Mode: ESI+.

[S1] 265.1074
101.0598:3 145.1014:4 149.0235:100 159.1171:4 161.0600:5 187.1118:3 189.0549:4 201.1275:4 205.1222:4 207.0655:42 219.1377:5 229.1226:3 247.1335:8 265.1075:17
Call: The ion is C14H17O5+. (p = 1.00). Retention time: 330 s.
Peak assignments: 149.0235: C8H5O3+; 159.1171: C12H15+; 161.0600: C10H9O2+; 189.0549: C11H9O3+ loss of C3H8O2; 207.0655: C11H11O4+ loss of C3H6O; 265.1075: precursor

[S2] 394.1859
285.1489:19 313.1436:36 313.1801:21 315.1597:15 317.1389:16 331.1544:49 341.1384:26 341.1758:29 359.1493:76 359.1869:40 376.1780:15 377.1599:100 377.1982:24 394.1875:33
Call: The ion is C20H28NO7+. (p = 1.00). Retention time: 389 s.
Peak assignments: 285.1489: C18H21O3+; 313.1436: C19H21O4+ loss of CH7NO3; 315.1597: C19H23O4+ loss of CH5NO3; 317.1389: C18H21O5+ loss of C2H7NO2; 331.1544: C19H23O5+ loss of CH5NO2; 341.1384: C20H21O5+ loss of 2 H2O + NH3; 359.1493: C20H23O6+ loss of H2O + NH3; 377.1599: C20H25O7+ loss of NH3; 394.1875: precursor

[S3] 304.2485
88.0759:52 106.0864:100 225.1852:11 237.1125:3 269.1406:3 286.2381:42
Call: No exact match. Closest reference: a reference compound, O=C(CCCCCCCCCO)N(CCO)CCO ([M+H]+ 276.2169), shifted by +28.0313 (+C2H4). Ion C16H34NO4+, neutral C16H33NO4. The link is tentative. Retention time: 391 s.
Peak assignments: 88.0759: C4H10NO+; 106.0864: C4H12NO2+; 286.2381: C16H32NO3+ loss of H2O

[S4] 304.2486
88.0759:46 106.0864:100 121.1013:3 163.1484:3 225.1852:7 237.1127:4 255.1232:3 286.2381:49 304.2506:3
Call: Level 3: related to the [M+H]+ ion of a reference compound, O=C(CCCCCCCCCO)N(CCO)CCO, with +C2H4 (+28.0313 Da). Ion C16H34NO4+, neutral C16H33NO4. The link is tentative. Retention time: 427 s.
Peak assignments: 88.0759: C4H10NO+; 106.0864: C4H12NO2+; 121.1013: C9H13+; 163.1484: C12H19+; 286.2381: C16H32NO3+ loss of H2O; 304.2506: precursor

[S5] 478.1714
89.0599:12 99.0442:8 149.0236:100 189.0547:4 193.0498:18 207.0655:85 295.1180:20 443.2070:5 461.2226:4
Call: Ion C23H28NO10+, likely [M+NH4]+ of C23H24O10; structure open. (p = 0.98). Retention time: 453 s.
Peak assignments: 89.0599: C4H9O2+; 99.0442: C5H7O2+; 149.0236: C8H5O3+; 193.0498: C10H9O4+; 207.0655: C11H11O4+; 295.1180: C15H19O6+

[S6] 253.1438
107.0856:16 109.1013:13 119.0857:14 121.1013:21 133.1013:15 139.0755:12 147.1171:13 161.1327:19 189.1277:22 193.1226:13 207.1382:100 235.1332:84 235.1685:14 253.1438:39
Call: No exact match. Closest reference: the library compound, CC(C(=O)O)=C1CCC2(C)CCC(O)C(C)C2C1=O ([M+H]+ 267.1591), shifted by -14.0157 (-CH2). So [M+H]+ of C14H20O4. Probably one CH2 fewer (demethylated form or lower homolog); the site is not known. The formula is firmer than the structure. Retention time: 458 s.
Peak assignments: 107.0856: C8H11+; 109.1013: C8H13+; 119.0857: C9H11+; 121.1013: C9H13+; 133.1013: C10H13+; 147.1171: C11H15+; 161.1327: C12H17+ loss of C2H4O4; 189.1277: C13H17O+ loss of CH2O2 + H2O; 193.1226: C12H17O2+ loss of C2H4O2; 207.1382: C13H19O2+ loss of CH2O2; 235.1332: C14H19O3+ loss of H2O; 253.1438: precursor

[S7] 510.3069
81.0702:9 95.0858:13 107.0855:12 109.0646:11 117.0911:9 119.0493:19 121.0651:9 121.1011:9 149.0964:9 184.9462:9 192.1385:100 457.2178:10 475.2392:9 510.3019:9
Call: The ion is C27H44NO8+. (p = 0.99). Retention time: 475 s.
Peak assignments: 81.0702: C6H9+; 95.0858: C7H11+; 107.0855: C8H11+; 109.0646: C7H9O+; 117.0911: C6H13O2+; 119.0493: C8H7O+; 121.0651: C8H9O+; 121.1011: C9H13+; 149.0964: C10H13O+; 192.1385: C12H18NO+; 510.3019: precursor

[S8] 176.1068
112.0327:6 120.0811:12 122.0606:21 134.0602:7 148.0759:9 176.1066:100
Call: The ion is C11H14NO+. (p = 0.94). Retention time: 476 s.
Peak assignments: 120.0811: C8H10N+ loss of C3H4O; 122.0606: C7H8NO+ loss of C4H6; 134.0602: C8H8NO+ loss of C3H6; 148.0759: C9H10NO+ loss of C2H4; 176.1066: precursor

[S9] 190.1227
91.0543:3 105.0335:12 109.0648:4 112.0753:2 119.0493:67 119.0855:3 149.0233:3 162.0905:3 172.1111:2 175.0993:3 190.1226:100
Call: The ion is C12H16NO+. (p = 1.00). Retention time: 477 s.
Peak assignments: 91.0543: C7H7+ loss of C5H9NO; 105.0335: C7H5O+ loss of C5H11N; 109.0648: C7H9O+ loss of C5H7N; 119.0493: C8H7O+ loss of C4H9N; 119.0855: C9H11+ loss of C3H5NO; 190.1226: precursor

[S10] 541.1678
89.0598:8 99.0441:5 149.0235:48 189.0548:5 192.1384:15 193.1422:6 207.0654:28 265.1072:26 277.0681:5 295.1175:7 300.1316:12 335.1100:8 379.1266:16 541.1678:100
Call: Ion C26H30NaO11+, likely [M+Na]+ of C26H30O11; structure open. (p = 0.92). Retention time: 481 s.
Peak assignments: 89.0598: C4H9O2+; 99.0441: C5H7O2+; 149.0235: C8H5O3+; 189.0548: C11H9O3+; 207.0654: C11H11O4+; 265.1072: C14H17O5+; 277.0681: C12H14NaO6+; 295.1175: C15H19O6+; 335.1100: C15H20NaO7+; 541.1678: precursor

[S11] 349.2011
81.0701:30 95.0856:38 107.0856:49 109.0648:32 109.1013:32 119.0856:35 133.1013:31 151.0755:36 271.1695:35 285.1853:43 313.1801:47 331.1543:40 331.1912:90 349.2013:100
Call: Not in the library, but it fragments like 3,8,12,16-tetramethyl-7,18-dioxatricyclo[13.3.0.06,8]octadeca-2,11,15-trien-17-one (CC1=CCCC2(C)OC2CCC(C)=CC2OC(=O)C(C)=C2CC1) offset by +31.9898 = +O2. Ion C20H29O5+, neutral C20H28O5. The scaffold is a hypothesis. Retention time: 484 s.
Peak assignments: 81.0701: C6H9+; 95.0856: C7H11+; 107.0856: C8H11+; 109.1013: C8H13+; 119.0856: C9H11+; 133.1013: C10H13+; 151.0755: C9H11O2+; 285.1853: C19H25O2+ loss of CH2O2 + H2O; 313.1801: C20H25O3+ loss of 2 H2O; 331.1912: C20H27O4+ loss of H2O; 349.2013: precursor

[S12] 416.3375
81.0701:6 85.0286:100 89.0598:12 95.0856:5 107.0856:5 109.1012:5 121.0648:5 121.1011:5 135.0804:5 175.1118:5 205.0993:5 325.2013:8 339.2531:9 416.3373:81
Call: acylcarnitine; CAR 16:0;O; C23H45NO5; [M+H]+. Retention time: 534 s.
Peak assignments: 81.0701: C6H9+; 85.0286: C4H5O2+; 95.0856: C7H11+; 107.0856: C8H11+; 109.1012: C8H13+; 121.0648: C8H9O+; 121.1011: C9H13+; 135.0804: C9H11O+; 175.1118: C12H15O+; 339.2531: C20H35O4+ loss of C3H11NO; 416.3373: precursor

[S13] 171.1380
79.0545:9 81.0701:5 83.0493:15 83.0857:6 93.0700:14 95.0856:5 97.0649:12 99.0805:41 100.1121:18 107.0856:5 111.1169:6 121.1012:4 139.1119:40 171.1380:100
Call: Ion C10H19O2+, likely [M+H]+ of C10H18O2; structure open. (p = 0.96). Retention time: 555 s.
Peak assignments: 79.0545: C6H7+ loss of C4H12O2; 81.0701: C6H9+ loss of C4H10O2; 83.0493: C5H7O+ loss of C5H12O; 83.0857: C6H11+ loss of C4H8O2; 93.0700: C7H9+ loss of C3H10O2; 95.0856: C7H11+ loss of C3H8O2; 97.0649: C6H9O+ loss of C4H10O; 99.0805: C6H11O+ loss of C4H8O; 107.0856: C8H11+ loss of C2H8O2; 111.1169: C8H15+ loss of C2H4O2; 121.1012: C9H13+ loss of CH6O2; 139.1119: C9H15O+ loss of CH4O; 171.1380: precursor

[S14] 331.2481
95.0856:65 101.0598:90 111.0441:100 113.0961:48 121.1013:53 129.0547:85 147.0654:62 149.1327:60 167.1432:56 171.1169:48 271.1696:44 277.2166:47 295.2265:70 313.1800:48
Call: Ion C18H35O5+, likely [M+H]+ of C18H34O5; structure open. (p = 0.94). Retention time: 556 s.
Peak assignments: 95.0856: C7H11+; 101.0598: C5H9O2+; 111.0441: C6H7O2+; 113.0961: C7H13O+; 121.1013: C9H13+; 129.0547: C6H9O3+; 147.0654: C6H11O4+; 149.1327: C11H17+; 167.1432: C11H19O+; 171.1169: C13H15+; 277.2166: C18H29O2+ loss of 3 H2O; 295.2265: C18H31O3+ loss of 2 H2O

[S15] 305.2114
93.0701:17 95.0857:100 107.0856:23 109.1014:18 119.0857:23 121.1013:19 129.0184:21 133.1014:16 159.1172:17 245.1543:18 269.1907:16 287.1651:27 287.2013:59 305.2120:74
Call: Level 3: related to the [M+H]+ ion of parthenolide, C=C1C(=O)OC2C1CCC(C)=CCCC1(C)OC21, with +C4H8 (+56.0626 Da). So [M+H]+ of C19H28O3. The scaffold is a hypothesis. Retention time: 571 s.
Peak assignments: 93.0701: C7H9+; 95.0857: C7H11+; 107.0856: C8H11+; 109.1014: C8H13+; 119.0857: C9H11+; 121.1013: C9H13+; 133.1014: C10H13+; 159.1172: C12H15+; 245.1543: C16H21O2+ loss of C3H8O; 269.1907: C19H25O+ loss of 2 H2O; 287.2013: C19H27O2+ loss of H2O; 305.2120: precursor

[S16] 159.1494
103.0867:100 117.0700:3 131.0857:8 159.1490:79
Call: Ion C8H19N2O+, likely [M+H]+ of C8H18N2O; structure open. (p = 1.00). Retention time: 572 s.
Ranked candidates for C8H18N2O [M+H]+: N-Nitrosodibutylamine (NDBA), CCCCN(CCCC)N=O, p=0.21; N,N-bis(2-methylpropyl)nitrous amide, CC(C)CN(CC(C)C)N=O, p=0.04; something else, p=0.75
Peak assignments: 103.0867: C4H11N2O+ loss of C4H8; 159.1490: precursor

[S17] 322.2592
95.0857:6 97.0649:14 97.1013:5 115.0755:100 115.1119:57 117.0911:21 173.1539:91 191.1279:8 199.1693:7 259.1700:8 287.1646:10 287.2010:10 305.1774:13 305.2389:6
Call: Ion C16H36NO5+, likely [M+NH4]+ of C16H32O5; structure open. (p = 0.90). Retention time: 575 s.
Peak assignments: 95.0857: C7H11+; 97.0649: C6H9O+; 97.1013: C7H13+; 115.0755: C6H11O2+; 115.1119: C7H15O+; 117.0911: C6H13O2+; 173.1539: C10H21O2+; 191.1279: C9H19O4+

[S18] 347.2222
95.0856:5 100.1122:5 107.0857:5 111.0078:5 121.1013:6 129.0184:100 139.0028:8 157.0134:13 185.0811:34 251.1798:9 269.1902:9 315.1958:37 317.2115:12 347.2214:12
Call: Ion C21H31O4+, likely [M+H]+ of C21H30O4; structure open. (p = 0.71). Retention time: 582 s.
Peak assignments: 95.0856: C7H11+; 107.0857: C8H11+; 111.0078: C5H3O3+; 121.1013: C9H13+; 129.0184: C5H5O4+; 185.0811: C9H13O4+; 251.1798: C19H23+ loss of C2H8O4; 269.1902: C19H25O+ loss of C2H6O3; 315.1958: C20H27O3+ loss of CH4O; 317.2115: C20H29O3+ loss of CH2O; 347.2214: precursor

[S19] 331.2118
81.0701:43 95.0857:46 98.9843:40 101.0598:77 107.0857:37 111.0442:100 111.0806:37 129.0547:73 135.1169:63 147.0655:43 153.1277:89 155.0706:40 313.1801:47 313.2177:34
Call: Ion C17H31O6+, likely [M+H]+ of C17H30O6; structure open. (p = 0.96). Retention time: 593 s.
Peak assignments: 81.0701: C6H9+; 95.0857: C7H11+; 101.0598: C5H9O2+; 107.0857: C8H11+; 111.0442: C6H7O2+; 111.0806: C7H11O+; 129.0547: C6H9O3+; 135.1169: C10H15+; 147.0655: C6H11O4+; 153.1277: C10H17O+; 155.0706: C8H11O3+

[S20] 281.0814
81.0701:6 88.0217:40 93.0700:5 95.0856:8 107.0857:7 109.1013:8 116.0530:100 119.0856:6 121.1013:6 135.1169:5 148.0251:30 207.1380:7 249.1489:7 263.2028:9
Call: Ion C10H21N2OS3+, likely [M+H]+ of C10H20N2OS3; structure open. (p = 0.94). Retention time: 595 s.
Ranked candidates for C10H20N2OS3 [M+H]+: S-(diethylcarbamothioylsulfanyl) N,N-diethylcarbamothioate, CCN(CC)C(=O)SSC(=S)N(CC)CC, p=0.27; something else, p=0.73
Peak assignments: 81.0701: C6H9+; 88.0217: C3H6NS+; 93.0700: C7H9+; 95.0856: C7H11+; 107.0857: C8H11+; 109.1013: C8H13+; 116.0530: C5H10NS+; 119.0856: C9H11+; 121.1013: C9H13+; 135.1169: C10H15+; 148.0251: C5H10NS2+

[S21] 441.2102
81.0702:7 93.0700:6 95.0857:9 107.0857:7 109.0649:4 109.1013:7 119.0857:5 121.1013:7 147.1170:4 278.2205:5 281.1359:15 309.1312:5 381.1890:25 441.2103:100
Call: Ion C20H34NaO9+, likely [M+Na]+ of C20H34O9; structure open. (p = 0.92). Retention time: 599 s.
Peak assignments: 81.0702: C6H9+; 93.0700: C7H9+; 95.0857: C7H11+; 107.0857: C8H11+; 109.0649: C7H9O+; 109.1013: C8H13+; 119.0857: C9H11+; 121.1013: C9H13+; 147.1170: C11H15+; 281.1359: C13H22NaO5+; 309.1312: C14H22NaO6+; 381.1890: C18H30NaO7+ loss of C2H4O2; 441.2103: precursor

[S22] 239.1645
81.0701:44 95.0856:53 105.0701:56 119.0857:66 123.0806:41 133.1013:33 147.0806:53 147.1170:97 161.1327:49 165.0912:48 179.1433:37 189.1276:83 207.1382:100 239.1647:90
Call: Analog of Methyl jasmonate (CCC=CCC1C(=O)CCC1CC(=O)OC); mass difference +14.0157, +CH2. Likely C14H22O3, observed as [M+H]+. Treat the relationship as a lead only. Retention time: 599 s.
Peak assignments: 81.0701: C6H9+; 95.0856: C7H11+; 105.0701: C8H9+; 119.0857: C9H11+; 123.0806: C8H11O+; 133.1013: C10H13+; 147.1170: C11H15+ loss of C3H8O3; 161.1327: C12H17+ loss of C2H6O3; 165.0912: C10H13O2+ loss of C4H10O; 179.1433: C12H19O+ loss of C2H4O2; 189.1276: C13H17O+ loss of CH6O2; 207.1382: C13H19O2+ loss of CH4O; 239.1647: precursor

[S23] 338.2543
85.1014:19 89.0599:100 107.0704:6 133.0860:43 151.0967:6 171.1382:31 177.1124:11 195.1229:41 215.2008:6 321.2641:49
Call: Ion C16H36NO6+, likely [M+NH4]+ of C16H32O6; structure open. (p = 0.92). Retention time: 608 s.
Peak assignments: 85.1014: C6H13+; 89.0599: C4H9O2+; 107.0704: C4H11O3+; 133.0860: C6H13O3+; 151.0967: C6H15O4+; 171.1382: C10H19O2+; 177.1124: C8H17O4+; 195.1229: C8H19O5+; 215.2008: C13H27O2+

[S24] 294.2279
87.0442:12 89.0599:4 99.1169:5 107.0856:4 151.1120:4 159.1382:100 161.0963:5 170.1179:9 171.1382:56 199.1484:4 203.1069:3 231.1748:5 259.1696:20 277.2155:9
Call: Ion C14H32NO5+, likely [M+NH4]+ of C14H28O5; structure open. (p = 0.90). Retention time: 611 s.
Peak assignments: 87.0442: C4H7O2+; 99.1169: C7H15+; 107.0856: C8H11+; 159.1382: C9H19O2+; 161.0963: C11H13O+

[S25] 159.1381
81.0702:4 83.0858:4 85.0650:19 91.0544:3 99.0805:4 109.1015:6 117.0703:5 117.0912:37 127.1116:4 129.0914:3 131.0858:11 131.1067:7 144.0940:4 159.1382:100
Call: The ion is C9H19O2+. (p = 1.00). Retention time: 612 s.
Peak assignments: 81.0702: C6H9+ loss of C3H10O2; 83.0858: C6H11+ loss of C3H8O2; 85.0650: C5H9O+ loss of C4H10O; 99.0805: C6H11O+ loss of C3H8O; 109.1015: C8H13+ loss of CH6O2; 117.0912: C6H13O2+ loss of C3H6; 127.1116: C8H15O+ loss of CH4O; 129.0914: C7H13O2+ loss of C2H6; 131.1067: C7H15O2+ loss of C2H4; 159.1382: precursor

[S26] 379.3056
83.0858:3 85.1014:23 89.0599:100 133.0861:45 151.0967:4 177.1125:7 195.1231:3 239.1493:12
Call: The ion is C20H43O6+. Possibly formed in the source. (p = 1.00). Retention time: 627 s.
Peak assignments: 85.1014: C6H13+; 89.0599: C4H9O2+; 133.0861: C6H13O3+; 177.1125: C8H17O4+; 239.1493: C10H23O6+

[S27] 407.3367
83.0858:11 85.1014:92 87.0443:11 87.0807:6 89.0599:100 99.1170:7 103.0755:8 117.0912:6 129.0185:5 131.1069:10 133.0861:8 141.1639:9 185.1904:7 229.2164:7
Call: Ion C22H47O6+, likely [M+H]+ of C22H46O6; structure open. Class: Organooxygen compounds. (p = 0.99). Retention time: 653 s.
Peak assignments: 83.0858: C6H11+; 85.1014: C6H13+; 87.0443: C4H7O2+; 87.0807: C5H11O+; 99.1170: C7H15+; 103.0755: C5H11O2+; 117.0912: C6H13O2+; 131.1069: C7H15O2+; 141.1639: C10H21+; 185.1904: C12H25O+; 229.2164: C14H29O2+

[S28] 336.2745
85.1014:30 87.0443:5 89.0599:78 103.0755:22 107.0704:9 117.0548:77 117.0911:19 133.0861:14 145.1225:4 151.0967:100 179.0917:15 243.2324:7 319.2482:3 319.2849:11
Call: Ion C17H38NO5+, likely [M+NH4]+ of C17H34O5; structure open. (p = 0.95). Retention time: 655 s.
Ranked candidates for C17H34O5 [M+NH4]+: methyl 2-[2-(2-decoxyethoxy)ethoxy]acetate, CCCCCCCCCCOCCOCCOCC(=O)OC, p=0.22; something else, p=0.78
Peak assignments: 85.1014: C6H13+; 87.0443: C4H7O2+; 103.0755: C5H11O2+; 107.0704: C4H11O3+; 117.0548: C5H9O3+; 117.0911: C6H13O2+; 151.0967: C6H15O4+; 179.0917: C7H15O5+; 243.2324: C15H31O2+ loss of C2H7NO3

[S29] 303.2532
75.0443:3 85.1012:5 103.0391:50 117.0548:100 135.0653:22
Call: Ion C17H35O4+, likely [M+H]+ of C17H34O4; structure open. (p = 0.98). Retention time: 677 s.
Peak assignments: 85.1012: C6H13+; 103.0391: C4H7O3+; 117.0548: C5H9O3+; 135.0653: C5H11O4+

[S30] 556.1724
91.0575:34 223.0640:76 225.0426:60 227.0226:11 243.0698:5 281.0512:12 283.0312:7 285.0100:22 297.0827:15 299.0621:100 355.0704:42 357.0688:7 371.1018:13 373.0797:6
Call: No annotation. Retention time: 696 s.

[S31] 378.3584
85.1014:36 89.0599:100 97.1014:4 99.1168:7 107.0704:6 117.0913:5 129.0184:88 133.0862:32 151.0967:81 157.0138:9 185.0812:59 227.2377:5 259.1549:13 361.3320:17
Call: Ion C21H48NO4+, likely [M+NH4]+ of C21H44O4; structure open. (p = 0.95). Retention time: 700 s.
Ranked candidates for C21H44O4 [M+NH4]+: 2-[2-(2-pentadecoxyethoxy)ethoxy]ethanol, CCCCCCCCCCCCCCCOCCOCCOCCO, p=0.46; something else, p=0.54
Peak assignments: 85.1014: C6H13+; 97.1014: C7H13+; 99.1168: C7H15+; 107.0704: C4H11O3+; 117.0913: C6H13O2+; 151.0967: C6H15O4+; 361.3320: C21H45O4+ loss of NH3

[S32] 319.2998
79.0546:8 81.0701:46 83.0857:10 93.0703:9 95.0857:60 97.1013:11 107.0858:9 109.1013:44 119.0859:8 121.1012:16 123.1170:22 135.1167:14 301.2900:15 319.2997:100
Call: The ion is C22H39O+. (p = 1.00). Retention time: 722 s.
Peak assignments: 79.0546: C6H7+; 81.0701: C6H9+; 83.0857: C6H11+; 93.0703: C7H9+; 95.0857: C7H11+; 97.1013: C7H13+; 107.0858: C8H11+; 109.1013: C8H13+; 119.0859: C9H11+; 121.1012: C9H13+; 123.1170: C9H15+; 135.1167: C10H15+; 301.2900: C22H37+ loss of H2O; 319.2997: precursor

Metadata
Source given for the study: environmental samples
Acquired on: Q Exactive
Study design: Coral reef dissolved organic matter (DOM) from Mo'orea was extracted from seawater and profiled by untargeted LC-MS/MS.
Setting: coral reef, Mo'orea
Method: Q Exactive LC-MS/MS, PPL extract
Material: seawater DOM (PPL extract)
Title: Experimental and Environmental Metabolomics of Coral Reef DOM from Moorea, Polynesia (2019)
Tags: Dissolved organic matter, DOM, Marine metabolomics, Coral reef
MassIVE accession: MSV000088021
